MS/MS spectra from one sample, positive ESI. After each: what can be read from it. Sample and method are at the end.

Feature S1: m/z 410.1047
# dominant (above 20% of base peak)
130.050 [C5H8NO3+],88.022 [C3H6NS+],84.045 [C4H6NO+],191.048 [C6H11N2O3S+],307.077
# intermediate (5-20%)
61.011 [C2H5S+],172.061 [C7H10NO4+],259.075 [C10H15N2O4S+],335.073 [C12H19N2O5S2+],287.070 [C11H15N2O5S+]
# minor (below 5%)
174.022 [C6H8NO3S+],136.025,76.022 [C2H6NS+],239.052 [C7H15N2O3S2+],76.040,92.983
What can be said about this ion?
C14H24N3O7S2+; most likely C14H23N3O7S2 as [M+H]+. No structure assigned. Likely class: Carboxylic acids and derivatives. RT 152 s.
Possible structures for C14H23N3O7S2 [M+H]+ (probability): CSCSCC(NC(=O)CCC(NC(C)=O)C(=O)O)C(=O)NCC(=O)O (in silico) (21%); CSCSCC(NC(=O)C(CCC(=O)O)NC(C)=O)C(=O)NCC(=O)O (8%); other (71%)

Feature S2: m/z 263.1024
# dominant (above 20% of base peak)
157.076 [C10H9N2+],175.087 [C10H11N2O+],158.060 [C10H8NO+],130.065 [C9H8N+],120.081 [C8H10N+],116.071 [C5H10NO2+],221.092 [C11H13N2O3+],203.081 [C11H11N2O2+]
# intermediate (5-20%)
245.092,132.044 [C8H6NO+],70.066 [C4H8N+],217.097 [C12H13N2O2+],263.103 [precursor]
# minor (below 5%)
164.920,199.087
Which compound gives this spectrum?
C13H15N2O4+; most likely C13H14N2O4 as [M+H]+. No structure assigned. Likely class: Indoles and derivatives. RT 158 s.
Possible structures for C13H14N2O4 [M+H]+ (probability): CC(=O)N1C(C(=O)O)CC2(O)c3ccccc3NC12 (40%); 2-acetamido-3-(2-oxo-1,3-dihydroindol-3-yl)propanoic acid, CC(=O)NC(CC1C(=O)Nc2ccccc21)C(=O)O (16%); other (44%)

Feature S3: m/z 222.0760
# dominant (above 20% of base peak)
147.044 [C9H7O2+],119.049 [C8H7O+]
# intermediate (5-20%)
91.055 [C7H7+]
# minor (below 5%)
58.066 [C3H8N+],135.044,178.123
What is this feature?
Ion formula C11H12NO4+; adduct and structure open. RT 163 s.

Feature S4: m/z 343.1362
# dominant (above 20% of base peak)
167.104 [C8H16NaO2+],343.136 [precursor]
# intermediate (5-20%)
127.112 [C8H15O+],109.101 [C8H13+],57.034 [C3H5O+]
# minor (below 5%)
199.022,55.935
Which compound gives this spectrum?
C14H24NaO8+; most likely C14H24O8 as [M+Na]+. No structure assigned. RT 170 s.

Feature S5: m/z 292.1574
# dominant (above 20% of base peak)
85.029 [C4H5O2+],292.157 [precursor],131.052 [C6H11OS+],103.058 [C5H11S+]
# intermediate (5-20%)
233.084 [C10H17O4S+],60.081 [C3H10N+],87.027 [C4H7S+],101.060 [C5H9O2+],130.086 [C6H12NO2+]
# minor (below 5%)
61.011 [C2H5S+],83.050,55.055,212.036,144.102
What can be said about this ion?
C13H26NO4S+; most likely C13H26NO4S as [M]+. No structure assigned. Likely class: Fatty Acyls. RT 171 s.
Possible structures for C13H26NO4S [M]+ (probability): CSCCCCC(=O)OC(CC(=O)O)C[N+](C)(C)C (in silico) (22%); other (78%)

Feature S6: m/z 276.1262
# dominant (above 20% of base peak)
135.080 [C9H11O+],259.099 [C12H19O4S+],163.075 [C10H11O2+],93.070 [C7H9+],181.086 [C10H13O3+],199.096 [C10H15O4+],121.065 [C8H9O+],117.070 [C9H9+],276.126 [precursor],107.049 [C7H7O+],91.055 [C7H7+],79.055 [C6H7+]
# intermediate (5-20%)
107.086 [C8H11+],252.872,208.883,153.091 [C9H13O2+],226.893,180.888
Which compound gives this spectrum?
C12H22NO4S+; most likely C12H18O4S as [M+NH4]+. No structure assigned. RT 176 s.

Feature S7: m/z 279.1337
# dominant (above 20% of base peak)
148.112 [C10H14N+],175.123 [C11H15N2+],82.066 [C5H8N+],122.060 [C7H8NO+],84.081 [C5H10N+],134.096 [C9H12N+],237.123 [C12H17N2O3+],146.096 [C10H12N+],94.066 [C6H8N+],192.102 [C11H14NO2+],191.118 [C11H15N2O+],219.113 [C12H15N2O2+],120.081 [C8H10N+],128.071 [C6H10NO2+],149.023 [C8H5O3+]
# intermediate (5-20%)
148.076 [C9H10NO+],279.134 [precursor],67.055 [C5H7+]
What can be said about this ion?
Best ion formula, uncertain: C14H19N2O4+. RT 182 s.

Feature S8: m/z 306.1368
# dominant (above 20% of base peak)
138.022 [C3H8NO3S+],95.086 [C7H11+],120.995 [C3H5O3S+],123.117 [C9H15+],81.070 [C6H9+],151.112 [C10H15O+],169.122 [C10H17O2+]
# intermediate (5-20%)
109.101 [C8H13+],93.070 [C7H9+],113.060 [C6H9O2+],98.976 [H3O4S+],67.055 [C5H7+],158.997,92.016 [C2H6NOS+]
# minor (below 5%)
116.986,99.044,265.023,133.101
Which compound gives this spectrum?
Ion formula C13H24NO5S+; adduct and structure open. RT 184 s.

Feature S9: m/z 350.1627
# dominant (above 20% of base peak)
350.162 [precursor],132.011 [C4H6NO2S+],86.006 [C3H4NS+],212.110 [C11H18NOS+]
# intermediate (5-20%)
258.115,97.011 [C5H5S+],332.152,67.055 [C5H7+],230.121 [C11H20NO2S+],154.123 [C9H16NO+],109.102 [C8H13+],56.050 [C3H6N+],58.996 [C2H3S+],76.022 [C2H6NS+],93.070 [C7H9+],69.070 [C5H9+]
# minor (below 5%)
91.055 [C7H7+],195.084
Which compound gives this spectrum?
C15H28NO6S+; most likely C15H27NO6S as [M+H]+. No structure assigned. Likely class: Carboxylic acids and derivatives. RT 195 s.
Possible structures for C15H27NO6S [M+H]+ (probability): O=C(CCCCCCCC1NC(C(=O)O)CS1)OCC(O)CO (in silico) (22%); other (78%)

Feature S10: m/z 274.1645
# dominant (above 20% of base peak)
274.164 [precursor],102.055 [C4H8NO2+],56.050 [C3H6N+]
# intermediate (5-20%)
74.061 [C3H8NO+],109.102 [C8H13+],210.149 [C12H20NO2+],256.153,184.133 [C10H18NO2+],67.055 [C5H7+],228.160 [C12H22NO3+],84.045 [C4H6NO+]
# minor (below 5%)
130.050 [C5H8NO3+],250.877,230.138 [C11H20NO4+],166.122 [C10H16NO+],81.070 [C6H9+],95.086 [C7H11+],206.887
What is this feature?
C13H24NO5+; most likely C13H23NO5 as [M+H]+. No structure assigned. Likely class: Carboxylic acids and derivatives. RT 197 s.

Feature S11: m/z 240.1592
# dominant (above 20% of base peak)
123.117 [C9H15+],240.159 [precursor],76.040 [C2H6NO2+],81.070 [C6H9+],69.070 [C5H9+],172.097,137.132 [C10H17+],95.086 [C7H11+],165.127 [C11H17O+],109.065 [C7H9O+]
# intermediate (5-20%)
184.097,194.154 [C12H20NO+],195.122,138.091 [C8H12NO+],121.101 [C9H13+],147.117 [C11H15+],89.060,83.086 [C6H11+]
Best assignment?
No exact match. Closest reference: 3-hydroxynonanoyl glycine, CCCCCCC(O)CC(=O)NCC(=O)O ([M+H-H2O]+ 214.1438), shifted by +26.0157 (+C2H2). Ion formula C13H22NO3+. The formula is firmer than the structure. RT 198 s.

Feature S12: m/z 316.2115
# dominant (above 20% of base peak)
316.211 [precursor],85.029 [C4H5O2+],81.070 [C6H9+],99.081 [C6H11O+]
# intermediate (5-20%)
60.081 [C3H10N+],109.101 [C8H13+],173.117 [C9H17O3+],67.055 [C5H7+]
# minor (below 5%)
233.982,257.138 [C13H21O5+],215.884,66.064,285.074,130.064,78.105,160.951
What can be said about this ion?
acylcarnitine; CAR 9:1;O; C16H29NO5; [M+H]+. RT 200 s.

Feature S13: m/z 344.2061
# dominant (above 20% of base peak)
344.206 [precursor],85.029 [C4H5O2+],95.086 [C7H11+]
# intermediate (5-20%)
60.081 [C3H10N+],239.127,89.060 [C4H9O2+],137.096 [C9H13O+],327.201,72.081 [C4H10N+],86.097 [C5H12N+],165.090
# minor (below 5%)
67.055 [C5H7+],109.102 [C8H13+],133.086 [C6H13O3+],285.134 [C14H21O6+],185.165,144.101 [C7H14NO2+],213.159
Annotation?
Level 3: CAR 10:2;O2 | C17H29NO6 | [M+H]+. RT 207 s.

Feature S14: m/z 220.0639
# dominant (above 20% of base peak)
145.991 [C4H4NO3S+],220.064 [precursor],57.071 [C4H9+],59.991 [CH2NS+],174.091,105.070 [C8H9+],101.042 [C5H9S+],196.941,174.058 [C7H12NO2S+],56.965,100.076 [C5H10NO+],84.081 [C5H10N+]
# intermediate (5-20%)
71.991 [C2H2NS+],84.960,190.954,172.953,58.996 [C2H3S+],99.986 [C3H2NOS+]
What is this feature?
C8H14NO4S+; most likely C8H13NO4S as [M+H]+. No structure assigned. RT 209 s.

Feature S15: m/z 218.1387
# dominant (above 20% of base peak)
76.040 [C2H6NO2+],55.055 [C4H7+],97.102 [C7H13+],176.972,125.096 [C8H13O+],200.128 [C10H18NO3+],128.951
# intermediate (5-20%)
194.944,83.086 [C6H11+],194.982,55.935,146.961,81.070 [C6H9+],107.086 [C8H11+],67.055 [C5H7+],69.070 [C5H9+]
# minor (below 5%)
135.945,79.055 [C6H7+]
What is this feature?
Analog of 3-hydroxynonanoyl glycine (CCCCCCC(O)CC(=O)NCC(=O)O); mass difference -14.0157, -CH2. Formula C10H19NO4, [M+H]+. The link is tentative. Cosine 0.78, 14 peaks. RT 211 s.

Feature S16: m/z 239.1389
# dominant (above 20% of base peak)
134.096 [C9H12N+],89.060
# intermediate (5-20%)
197.128 [C10H17N2O2+],239.139 [precursor],84.081 [C5H10N+],133.086
# minor (below 5%)
130.086,117.960,55.935,198.001
Best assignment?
Best ion formula, uncertain: C12H19N2O3+. Likely class: Carboxylic acids and derivatives. RT 213 s.
Possible structures for C12H18N2O3 [M+H]+ (probability): CC(=O)NC(CCCCn1cccc1)C(=O)O (in silico) (17%); other (83%)

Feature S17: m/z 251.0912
# dominant (above 20% of base peak)
59.050 [C3H7O+],233.081 [C13H13O4+],174.067 [C11H10O2+•]
# intermediate (5-20%)
187.075 [C12H11O2+],189.091 [C12H13O2+],129.070 [C10H9+],117.091,215.070,175.075 [C11H11O2+],209.944,57.034 [C3H5O+],203.938,158.072,149.002
# minor (below 5%)
172.051,145.065,157.065,155.049
Which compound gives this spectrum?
C13H15O5+; most likely C13H14O5 as [M+H]+. No structure assigned. RT 213 s.

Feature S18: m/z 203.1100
# dominant (above 20% of base peak)
97.102 [C7H13+],55.055 [C4H7+],125.096 [C8H13O+],61.011 [C2H5S+],83.086 [C6H11+]
# intermediate (5-20%)
81.070 [C6H9+],107.086 [C8H11+],148.977,79.055 [C6H7+],143.106 [C8H15O2+],67.055 [C5H7+],203.108,69.071 [C5H9+],130.967,69.034 [C4H5O+],55.019 [C3H3O+],55.935,128.951
What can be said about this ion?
Ion formula C10H19O2S+; adduct and structure open. RT 223 s.

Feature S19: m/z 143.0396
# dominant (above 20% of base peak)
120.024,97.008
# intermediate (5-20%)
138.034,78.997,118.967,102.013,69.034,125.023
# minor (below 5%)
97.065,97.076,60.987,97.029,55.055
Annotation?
Unknown. RT 225 s.

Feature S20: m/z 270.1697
# dominant (above 20% of base peak)
76.040 [C2H6NO2+],93.070 [C7H9+],135.117 [C10H15+],177.127 [C12H17O+],270.170 [precursor],252.159 [C14H22NO3+],107.086 [C8H11+],149.132 [C11H17+],79.055 [C6H7+],133.101 [C10H13+],153.127 [C10H17O+]
# intermediate (5-20%)
81.070 [C6H9+],97.065 [C6H9O+],91.055 [C7H7+],151.112 [C10H15O+],83.050 [C5H7O+],67.055 [C5H7+],195.138 [C12H19O2+]
Best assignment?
C14H24NO4+; most likely C14H23NO4 as [M+H]+. No structure assigned. Likely class: Carboxylic acids and derivatives. RT 231 s.
Possible structures for C14H23NO4 [M+H]+ (probability): CCCCCC1C(=O)CCC1CC(=O)NCC(=O)O (in silico) (12%); other (88%)

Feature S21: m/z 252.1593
# dominant (above 20% of base peak)
93.070 [C7H9+],252.159 [precursor],149.132 [C11H17+],148.977,130.966,135.117 [C10H15+],177.127 [C12H17O+],76.040 [C2H6NO2+],107.086 [C8H11+],79.055 [C6H7+],81.070 [C6H9+]
# intermediate (5-20%)
133.101 [C10H13+],206.153,107.951,229.074,67.055 [C5H7+],89.940,171.993
Which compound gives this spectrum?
Ion formula C14H22NO3+; adduct and structure open. Likely class: Carboxylic acids and derivatives. Co-elutes with S20, which gives this ion as a fragment: possibly formed in the source. RT 232 s.

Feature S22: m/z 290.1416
# dominant (above 20% of base peak)
290.142 [precursor],273.115 [C13H21O4S+]
# intermediate (5-20%)
212.110 [C11H18NOS+],93.070 [C7H9+],56.050 [C3H6N+],67.055 [C5H7+],58.996 [C2H3S+],154.123 [C9H16NO+],97.011 [C5H5S+],109.102 [C8H13+],86.007 [C3H4NS+],258.116 [C12H20NO3S+],132.012 [C4H6NO2S+],79.055 [C6H7+],91.055 [C7H7+],135.081 [C9H11O+],186.149 [C10H20NO2+],151.058 [C9H11S+]
What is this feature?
C13H24NO4S+; most likely C13H23NO4S as [M+H]+. No structure assigned. Likely class: Carboxylic acids and derivatives. RT 237 s.
Possible structures for C13H23NO4S [M+H]+ (probability): COC(=O)CCCCCCCC1NC(C(=O)O)CS1 (in silico) (19%); other (81%)

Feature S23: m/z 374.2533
# dominant (above 20% of base peak)
374.253 [precursor],135.117 [C10H15+]
# intermediate (5-20%)
69.071 [C5H9+],85.029 [C4H5O2+],97.065 [C6H9O+],93.070 [C7H9+],60.081 [C3H10N+],107.086 [C8H11+],127.112 [C8H15O+],153.127 [C10H17O+],297.170 [C16H25O5+]
# minor (below 5%)
57.034 [C3H5O+],95.086 [C7H11+],144.102 [C7H14NO2+],67.055 [C5H7+],55.055 [C4H7+],79.055 [C6H7+],83.086 [C6H11+]
What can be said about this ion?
[M+H]+ of CAR 12:1;O2, C19H35NO6 (rule-based lipid annotation). RT 242 s.

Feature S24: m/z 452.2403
# dominant (above 20% of base peak)
104.107 [C5H14NO+],184.073 [C5H15NO4P+],86.097 [C5H12N+],452.240 [precursor],125.000 [C2H6O4P+]
# intermediate (5-20%)
60.081 [C3H10N+],434.231 [C20H37NO7P+],71.073
# minor (below 5%)
67.055,81.070,93.070
Annotation?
C20H39NO8P+; most likely C20H38NO8P as [M+H]+. No structure assigned. Likely class: Glycerophospholipids. RT 252 s.

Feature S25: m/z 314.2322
# dominant (above 20% of base peak)
85.029 [C4H5O2+],314.232 [precursor]
# intermediate (5-20%)
60.082 [C3H10N+],255.158,153.127 [C10H17O+],69.070 [C5H9+]
# minor (below 5%)
109.101
Annotation?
[M+H]+ of CAR 10:1, C17H31NO4 (rule-based lipid annotation). RT 272 s.

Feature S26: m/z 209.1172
# dominant (above 20% of base peak)
135.080 [C9H11O+],107.050 [C7H7O+],117.960
# intermediate (5-20%)
209.117 [precursor],71.074,163.112 [C11H15O+],145.101 [C11H13+],191.107 [C12H15O2+],67.055 [C5H7+],147.117 [C11H15+],107.086 [C8H11+],93.070 [C7H9+],96.039,144.958
# minor (below 5%)
203.938,113.115,93.999,112.932
Best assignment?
Ion formula C12H17O3+; adduct and structure open. RT 273 s.

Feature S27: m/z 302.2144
# dominant (above 20% of base peak)
165.164 [C12H21+],81.070 [C6H9+],95.086 [C7H11+],189.164 [C14H21+],207.174 [C14H23O+],109.101 [C8H13+],67.055 [C5H7+],285.188,69.070 [C5H9+],133.101 [C10H13+],83.086 [C6H11+]
# intermediate (5-20%)
119.086 [C9H11+],55.055 [C4H7+],107.086 [C8H11+],123.117 [C9H15+],93.070 [C7H9+],97.102 [C7H13+],91.055 [C7H7+]
Annotation?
Best ion formula, uncertain: C16H32NO2S+. RT 324 s.

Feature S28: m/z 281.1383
# dominant (above 20% of base peak)
209.081 [C11H13O4+],281.138 [precursor],85.065 [C5H9O+],57.071 [C4H9+],263.127,167.034 [C8H7O4+],171.065 [C8H11O4+],149.023 [C8H5O3+]
# intermediate (5-20%)
161.060 [C10H9O2+],191.071 [C11H11O3+],153.018 [C7H5O4+],245.117,107.049 [C7H7O+],59.931,257.876,189.055,179.070 [C10H11O3+],163.075 [C10H11O2+]
Which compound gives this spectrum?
Ion formula C15H21O5+; adduct and structure open. RT 334 s.

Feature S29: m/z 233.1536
# dominant (above 20% of base peak)
121.065 [C8H9O+],233.154 [precursor],215.143,83.086 [C6H11+]
# intermediate (5-20%)
93.070 [C7H9+],135.080 [C9H11O+],81.070 [C6H9+],105.070 [C8H9+],95.086 [C7H11+],91.055 [C7H7+],55.055 [C4H7+],107.086 [C8H11+],123.080 [C8H11O+],159.080 [C11H11O+]
# minor (below 5%)
119.085,69.034,145.101,97.065
Identity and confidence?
Ion formula C15H21O2+; adduct and structure open. RT 334 s.

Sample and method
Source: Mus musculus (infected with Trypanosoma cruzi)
MS platform: Q Exactive
Study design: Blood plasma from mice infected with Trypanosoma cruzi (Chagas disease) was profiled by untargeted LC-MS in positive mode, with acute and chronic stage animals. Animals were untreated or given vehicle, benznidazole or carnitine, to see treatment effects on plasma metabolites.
This injection: material: blood plasma; method: polar C18, positive mode, Q Exactive; treatment: untreated; extract: methanol (100%)
Title: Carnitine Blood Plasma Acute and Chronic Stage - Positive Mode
